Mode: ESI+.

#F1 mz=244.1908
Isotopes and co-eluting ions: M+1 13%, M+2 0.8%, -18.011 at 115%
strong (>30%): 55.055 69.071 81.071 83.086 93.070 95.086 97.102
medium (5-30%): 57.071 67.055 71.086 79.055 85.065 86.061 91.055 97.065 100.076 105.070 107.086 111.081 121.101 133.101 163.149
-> The ion is C13H26NO3+. Confidence 1.00. RT = 14.8 min Collision energy 55.
Annotated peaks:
  55.055 C4H7+
  57.071 C4H9+
  67.055 C5H7+
  69.071 C5H9+
  71.086 C5H11+
  79.055 C6H7+
  81.071 C6H9+
  83.086 C6H11+
  85.065 C5H9O+
  86.061 C4H8NO+
  91.055 C7H7+
  93.070 C7H9+
  95.086 C7H11+
  97.065 C6H9O+
  97.102 C7H13+
  100.076 C5H10NO+
  105.070 C8H9+
  107.086 C8H11+
  111.081 C7H11O+
  121.101 C9H13+
  133.101 C10H13+
  163.149 C12H19+

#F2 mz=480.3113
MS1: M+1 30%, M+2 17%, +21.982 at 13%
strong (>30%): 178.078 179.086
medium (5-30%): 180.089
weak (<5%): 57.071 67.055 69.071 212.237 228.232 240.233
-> The ion is C30H42NO4+. Confidence 0.94. RT = 14.8 min Collision energy 55.
Annotated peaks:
  178.078 C14H10+•
  179.086 C14H11+
  228.232 C14H30NO+

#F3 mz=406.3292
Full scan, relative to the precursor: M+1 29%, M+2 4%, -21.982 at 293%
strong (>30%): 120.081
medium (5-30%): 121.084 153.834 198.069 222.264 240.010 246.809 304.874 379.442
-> The ion is C23H45NNaO3+. This ion alone may not settle the call. Confidence 0.98. RT = 14.8 min Collision energy 55.
Annotated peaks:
  120.081 C8H10N+

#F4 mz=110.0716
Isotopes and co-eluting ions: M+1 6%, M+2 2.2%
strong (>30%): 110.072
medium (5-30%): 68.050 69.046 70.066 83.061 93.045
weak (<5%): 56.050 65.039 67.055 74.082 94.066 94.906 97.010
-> The ion is C5H8N3+. Confidence 1.00. RT = 14.9 min Collision energy 55.
Annotated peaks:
  56.050 C3H6N+
  68.050 C4H6N+
  69.046 C3H5N2+
  70.066 C4H8N+
  83.061 C4H7N2+
  93.045 C5H5N2+
  110.072 C5H8N3+ (precursor)

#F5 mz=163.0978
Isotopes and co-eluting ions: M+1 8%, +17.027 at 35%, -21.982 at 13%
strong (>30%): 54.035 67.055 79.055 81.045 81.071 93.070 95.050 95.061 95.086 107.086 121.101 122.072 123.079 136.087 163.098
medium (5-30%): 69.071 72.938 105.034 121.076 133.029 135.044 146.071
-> The ion is C8H11N4+. Confidence 0.98. RT = 14.9 min Collision energy 55.
Annotated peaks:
  54.035 C3H4N+
  67.055 C5H7+
  69.071 C5H9+
  79.055 C6H7+
  81.045 C4H5N2+
  81.071 C6H9+
  95.061 C5H7N2+
  121.076 C7H9N2+
  122.072 C6H8N3+
  123.079 C6H9N3+•
  136.087 C7H10N3+
  146.071 C8H8N3+
  163.098 C8H11N4+ (precursor)

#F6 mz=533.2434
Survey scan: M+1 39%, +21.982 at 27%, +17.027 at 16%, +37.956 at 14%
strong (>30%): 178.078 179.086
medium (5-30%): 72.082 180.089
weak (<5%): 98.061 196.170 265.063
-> Ion C34H33N2O4+, likely [M+H]+ of C34H32N2O4; structure open. Confidence 0.93. RT = 14.9 min Collision energy 55.
Possible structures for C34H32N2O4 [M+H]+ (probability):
  O=C(NCCCCNC(=O)OCC1c2ccccc2-c2ccccc21)OCC1c2ccccc2-c2ccccc21 (in silico) (0.23)
  something else (0.77)
Annotated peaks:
  72.082 C4H10N+
  98.061 C5H8NO+
  178.078 C14H10+•
  179.086 C14H11+

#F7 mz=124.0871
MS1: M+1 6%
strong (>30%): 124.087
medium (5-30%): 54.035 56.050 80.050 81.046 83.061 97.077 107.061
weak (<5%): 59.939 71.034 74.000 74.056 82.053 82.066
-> The ion is C6H10N3+. Confidence 1.00. RT = 14.9 min Collision energy 55.
Annotated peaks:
  54.035 C3H4N+
  56.050 C3H6N+
  80.050 C5H6N+
  81.046 C4H5N2+
  82.066 C5H8N+
  83.061 C4H7N2+
  97.077 C5H9N2+
  107.061 C6H7N2+
  124.087 C6H10N3+ (precursor)

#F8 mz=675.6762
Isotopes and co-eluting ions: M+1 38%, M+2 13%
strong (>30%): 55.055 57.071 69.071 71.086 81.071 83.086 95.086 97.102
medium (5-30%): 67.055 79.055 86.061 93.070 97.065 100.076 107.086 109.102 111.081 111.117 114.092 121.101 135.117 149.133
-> The ion is C44H87N2O2+. Confidence 1.00. RT = 14.9 min Collision energy 55.
Annotated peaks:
  55.055 C4H7+
  57.071 C4H9+
  67.055 C5H7+
  69.071 C5H9+
  71.086 C5H11+
  79.055 C6H7+
  81.071 C6H9+
  83.086 C6H11+
  86.061 C4H8NO+
  93.070 C7H9+
  95.086 C7H11+
  97.065 C6H9O+
  97.102 C7H13+
  100.076 C5H10NO+
  107.086 C8H11+
  109.102 C8H13+
  111.081 C7H11O+
  111.117 C8H15+
  114.092 C6H12NO+
  121.101 C9H13+
  135.117 C10H15+
  149.133 C11H17+

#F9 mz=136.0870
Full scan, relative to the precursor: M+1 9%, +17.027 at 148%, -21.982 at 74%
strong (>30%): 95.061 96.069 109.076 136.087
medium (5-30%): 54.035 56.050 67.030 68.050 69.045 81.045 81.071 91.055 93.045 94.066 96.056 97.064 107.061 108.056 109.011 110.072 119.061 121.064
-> The ion is C7H10N3+. Confidence 1.00. Co-elutes with F5, which gives this ion as a fragment: possibly formed in the source. RT = 14.9 min Collision energy 55.
Annotated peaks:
  54.035 C3H4N+
  56.050 C3H6N+
  67.030 C3H3N2+
  68.050 C4H6N+
  69.045 C3H5N2+
  81.045 C4H5N2+
  81.071 C6H9+
  93.045 C5H5N2+
  94.066 C6H8N+
  95.061 C5H7N2+
  96.056 C4H6N3+
  107.061 C6H7N2+
  108.056 C5H6N3+
  109.076 C6H9N2+
  110.072 C5H8N3+
  119.061 C7H7N2+
  121.064 C6H7N3+•
  136.087 C7H10N3+ (precursor)

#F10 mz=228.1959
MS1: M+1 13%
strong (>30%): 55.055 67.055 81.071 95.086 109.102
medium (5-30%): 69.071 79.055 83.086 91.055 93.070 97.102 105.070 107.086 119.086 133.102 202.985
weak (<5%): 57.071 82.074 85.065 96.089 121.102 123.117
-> The ion is C13H26NO2+. Confidence 1.00. RT = 14.9 min Collision energy 55.
Annotated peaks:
  55.055 C4H7+
  57.071 C4H9+
  67.055 C5H7+
  69.071 C5H9+
  79.055 C6H7+
  81.071 C6H9+
  83.086 C6H11+
  85.065 C5H9O+
  91.055 C7H7+
  93.070 C7H9+
  95.086 C7H11+
  97.102 C7H13+
  105.070 C8H9+
  107.086 C8H11+
  109.102 C8H13+
  119.086 C9H11+
  133.102 C10H13+

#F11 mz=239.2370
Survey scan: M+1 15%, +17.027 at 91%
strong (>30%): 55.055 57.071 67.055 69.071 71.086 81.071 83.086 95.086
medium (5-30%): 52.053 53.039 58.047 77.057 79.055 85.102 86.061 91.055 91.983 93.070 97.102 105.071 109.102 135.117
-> The ion is C16H31O+. Class: Fatty Acyls. Confidence 1.00. RT = 14.9 min Collision energy 55.
Annotated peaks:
  53.039 C4H5+
  55.055 C4H7+
  57.071 C4H9+
  67.055 C5H7+
  69.071 C5H9+
  71.086 C5H11+
  79.055 C6H7+
  81.071 C6H9+
  83.086 C6H11+
  85.102 C6H13+
  93.070 C7H9+
  95.086 C7H11+
  97.102 C7H13+
  109.102 C8H13+

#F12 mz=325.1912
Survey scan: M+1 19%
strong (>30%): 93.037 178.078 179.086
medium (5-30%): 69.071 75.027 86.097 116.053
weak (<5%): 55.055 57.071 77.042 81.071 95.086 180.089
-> The ion is C20H25N2O2+. Class: Fluorenes. Confidence 1.00. RT = 14.9 min Collision energy 55.
Annotated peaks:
  69.071 C5H9+
  86.097 C5H12N+
  178.078 C14H10+•
  179.086 C14H11+

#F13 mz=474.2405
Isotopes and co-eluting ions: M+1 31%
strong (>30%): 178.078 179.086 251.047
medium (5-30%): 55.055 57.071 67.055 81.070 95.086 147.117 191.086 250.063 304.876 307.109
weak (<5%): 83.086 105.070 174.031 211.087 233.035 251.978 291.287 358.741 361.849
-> The ion is C28H37KNO3+. This ion alone may not settle the call. Confidence 0.94. RT = 14.9 min Collision energy 55.
Annotated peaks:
  55.055 C4H7+
  57.071 C4H9+
  67.055 C5H7+
  81.070 C6H9+
  83.086 C6H11+
  95.086 C7H11+
  147.117 C11H15+
  178.078 C14H10+•
  179.086 C14H11+
  191.086 C15H11+
  250.063 C16H10O3+•

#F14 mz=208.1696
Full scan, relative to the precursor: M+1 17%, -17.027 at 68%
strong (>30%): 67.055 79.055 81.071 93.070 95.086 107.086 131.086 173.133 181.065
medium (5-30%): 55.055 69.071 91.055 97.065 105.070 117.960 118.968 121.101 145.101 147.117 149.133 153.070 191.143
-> The ion is C13H22NO+. Confidence 0.97. RT = 14.9 min Collision energy 55.
Annotated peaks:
  55.055 C4H7+
  67.055 C5H7+
  69.071 C5H9+
  79.055 C6H7+
  81.071 C6H9+
  91.055 C7H7+
  93.070 C7H9+
  95.086 C7H11+
  97.065 C6H9O+
  105.070 C8H9+
  107.086 C8H11+
  121.101 C9H13+
  131.086 C10H11+
  145.101 C11H13+
  147.117 C11H15+
  149.133 C11H17+
  173.133 C13H17+
  191.143 C13H19O+

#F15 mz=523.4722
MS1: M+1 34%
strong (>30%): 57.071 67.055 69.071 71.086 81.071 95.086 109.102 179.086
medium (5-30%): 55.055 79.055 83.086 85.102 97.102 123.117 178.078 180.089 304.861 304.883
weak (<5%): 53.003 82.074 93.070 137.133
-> Ion C33H63O4+, likely [M+H-H2O]+ of C33H64O5; structure open. Class: Glycerolipids. Confidence 0.92. RT = 15.0 min Collision energy 55.
Annotated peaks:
  53.003 C3HO+
  55.055 C4H7+
  57.071 C4H9+
  67.055 C5H7+
  69.071 C5H9+
  71.086 C5H11+
  79.055 C6H7+
  81.071 C6H9+
  83.086 C6H11+
  85.102 C6H13+
  93.070 C7H9+
  95.086 C7H11+
  97.102 C7H13+
  109.102 C8H13+
  123.117 C9H15+

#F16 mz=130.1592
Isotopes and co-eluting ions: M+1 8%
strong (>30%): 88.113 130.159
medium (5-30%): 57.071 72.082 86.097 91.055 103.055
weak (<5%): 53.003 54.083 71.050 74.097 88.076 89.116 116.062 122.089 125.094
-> The ion is C8H20N+. Class: Organonitrogen compounds. Confidence 1.00. RT = 15.0 min Collision energy 55.
Annotated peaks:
  57.071 C4H9+
  72.082 C4H10N+
  86.097 C5H12N+
  88.113 C5H14N+
  130.159 C8H20N+ (precursor)

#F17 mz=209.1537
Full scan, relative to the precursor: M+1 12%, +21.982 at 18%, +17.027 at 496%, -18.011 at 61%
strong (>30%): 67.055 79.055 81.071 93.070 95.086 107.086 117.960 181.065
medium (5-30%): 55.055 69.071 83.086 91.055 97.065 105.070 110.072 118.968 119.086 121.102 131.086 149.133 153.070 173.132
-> The ion is C13H21O2+. Confidence 1.00. RT = 15.0 min Collision energy 55.
Annotated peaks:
  55.055 C4H7+
  67.055 C5H7+
  69.071 C5H9+
  79.055 C6H7+
  81.071 C6H9+
  83.086 C6H11+
  91.055 C7H7+
  93.070 C7H9+
  95.086 C7H11+
  97.065 C6H9O+
  105.070 C8H9+
  107.086 C8H11+
  119.086 C9H11+
  121.102 C9H13+
  131.086 C10H11+
  149.133 C11H17+
  173.132 C13H17+

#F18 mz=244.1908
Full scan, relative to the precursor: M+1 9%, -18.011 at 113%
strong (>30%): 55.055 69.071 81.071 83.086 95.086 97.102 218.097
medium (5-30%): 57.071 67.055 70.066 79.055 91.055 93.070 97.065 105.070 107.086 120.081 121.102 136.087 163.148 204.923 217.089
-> The ion is C13H26NO3+. Confidence 1.00. RT = 15.0 min Collision energy 55.
Annotated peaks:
  55.055 C4H7+
  57.071 C4H9+
  67.055 C5H7+
  69.071 C5H9+
  70.066 C4H8N+
  79.055 C6H7+
  81.071 C6H9+
  83.086 C6H11+
  91.055 C7H7+
  93.070 C7H9+
  95.086 C7H11+
  97.065 C6H9O+
  97.102 C7H13+
  105.070 C8H9+
  107.086 C8H11+
  120.081 C8H10N+
  121.102 C9H13+

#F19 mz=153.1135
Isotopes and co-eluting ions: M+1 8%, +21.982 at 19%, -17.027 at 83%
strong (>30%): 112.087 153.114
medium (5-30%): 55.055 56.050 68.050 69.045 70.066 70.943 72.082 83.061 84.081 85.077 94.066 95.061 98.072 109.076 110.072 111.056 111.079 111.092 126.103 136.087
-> The ion is C7H13N4+. Confidence 0.99. RT = 15.0 min Collision energy 55.
Annotated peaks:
  55.055 C4H7+
  56.050 C3H6N+
  68.050 C4H6N+
  69.045 C3H5N2+
  70.066 C4H8N+
  72.082 C4H10N+
  83.061 C4H7N2+
  84.081 C5H10N+
  85.077 C4H9N2+
  94.066 C6H8N+
  95.061 C5H7N2+
  98.072 C4H8N3+
  109.076 C6H9N2+
  110.072 C5H8N3+
  111.092 C6H11N2+
  112.087 C5H10N3+
  126.103 C6H12N3+
  136.087 C7H10N3+
  153.114 C7H13N4+ (precursor)

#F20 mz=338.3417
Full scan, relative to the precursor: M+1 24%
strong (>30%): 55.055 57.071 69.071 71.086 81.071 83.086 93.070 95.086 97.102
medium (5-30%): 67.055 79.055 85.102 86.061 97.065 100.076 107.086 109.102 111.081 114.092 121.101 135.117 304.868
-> C22H43NO, seen as [M+H]+: FA 22:1 amide. Compound class: fatty acid amide. RT = 15.0 min Collision energy 55.
Annotated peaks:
  55.055 C4H7+
  57.071 C4H9+
  67.055 C5H7+
  69.071 C5H9+
  71.086 C5H11+
  81.071 C6H9+
  83.086 C6H11+
  85.102 C6H13+
  86.061 C4H8NO+
  93.070 C7H9+
  95.086 C7H11+
  97.065 C6H9O+
  97.102 C7H13+
  100.076 C5H10NO+
  107.086 C8H11+
  109.102 C8H13+
  111.081 C7H11O+
  114.092 C6H12NO+
  121.101 C9H13+
  135.117 C10H15+

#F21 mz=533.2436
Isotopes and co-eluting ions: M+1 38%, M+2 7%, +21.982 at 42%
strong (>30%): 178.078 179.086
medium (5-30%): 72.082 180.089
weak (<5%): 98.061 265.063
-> The ion is C34H33N2O4+. Confidence 0.93. RT = 15.0 min Collision energy 55.
Annotated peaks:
  72.082 C4H10N+
  98.061 C5H8NO+
  178.078 C14H10+•
  179.086 C14H11+

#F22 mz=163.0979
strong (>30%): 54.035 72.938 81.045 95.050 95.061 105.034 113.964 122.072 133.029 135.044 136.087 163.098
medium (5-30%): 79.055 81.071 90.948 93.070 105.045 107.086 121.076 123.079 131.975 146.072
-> The ion is C8H11N4+. Confidence 0.99. RT = 15.0 min Collision energy 55.
Annotated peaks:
  54.035 C3H4N+
  79.055 C6H7+
  81.045 C4H5N2+
  81.071 C6H9+
  95.061 C5H7N2+
  105.045 C6H5N2+
  121.076 C7H9N2+
  122.072 C6H8N3+
  123.079 C6H9N3+•
  136.087 C7H10N3+
  146.072 C8H8N3+
  163.098 C8H11N4+ (precursor)

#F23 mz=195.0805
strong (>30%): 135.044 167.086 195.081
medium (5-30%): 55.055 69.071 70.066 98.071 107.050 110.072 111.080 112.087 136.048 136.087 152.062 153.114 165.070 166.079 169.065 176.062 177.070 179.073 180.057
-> The ion is C14H11O+. Confidence 1.00. RT = 15.0 min Collision energy 55.
Annotated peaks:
  107.050 C7H7O+
  152.062 C12H8+•
  165.070 C13H9+
  167.086 C13H11+
  169.065 C12H9O+
  177.070 C14H9+
  180.057 C13H8O+•
  195.081 C14H11O+ (precursor)

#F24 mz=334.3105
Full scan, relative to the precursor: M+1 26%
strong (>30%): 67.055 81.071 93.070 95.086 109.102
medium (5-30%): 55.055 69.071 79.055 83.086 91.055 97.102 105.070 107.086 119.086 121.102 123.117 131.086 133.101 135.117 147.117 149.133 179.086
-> The ion is C22H40NO+. Confidence 1.00. RT = 15.0 min Collision energy 55.
Annotated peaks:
  55.055 C4H7+
  67.055 C5H7+
  69.071 C5H9+
  79.055 C6H7+
  81.071 C6H9+
  83.086 C6H11+
  91.055 C7H7+
  93.070 C7H9+
  95.086 C7H11+
  97.102 C7H13+
  105.070 C8H9+
  107.086 C8H11+
  109.102 C8H13+
  119.086 C9H11+
  121.102 C9H13+
  123.117 C9H15+
  131.086 C10H11+
  133.101 C10H13+
  135.117 C10H15+
  147.117 C11H15+
  149.133 C11H17+

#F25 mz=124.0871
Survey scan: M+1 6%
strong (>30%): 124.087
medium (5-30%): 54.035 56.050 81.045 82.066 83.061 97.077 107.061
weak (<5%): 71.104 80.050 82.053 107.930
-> The ion is C6H10N3+. Confidence 1.00. RT = 15.1 min Collision energy 55.
Annotated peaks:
  54.035 C3H4N+
  56.050 C3H6N+
  80.050 C5H6N+
  81.045 C4H5N2+
  82.066 C5H8N+
  83.061 C4H7N2+
  97.077 C5H9N2+
  107.061 C6H7N2+
  124.087 C6H10N3+ (precursor)

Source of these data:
Species: Bacteroides fragilis
Mass spectrometer: Thermo Q-Exactive HF
Material: microbial cells
Strain: ATCC 25285
Time: 24 h
Treatment: 13C-labelled inulin tracer
Method: Fmoc-derivatization-LC-HRMS
This injection: sample source: Bacteroides fragilis cells
Title: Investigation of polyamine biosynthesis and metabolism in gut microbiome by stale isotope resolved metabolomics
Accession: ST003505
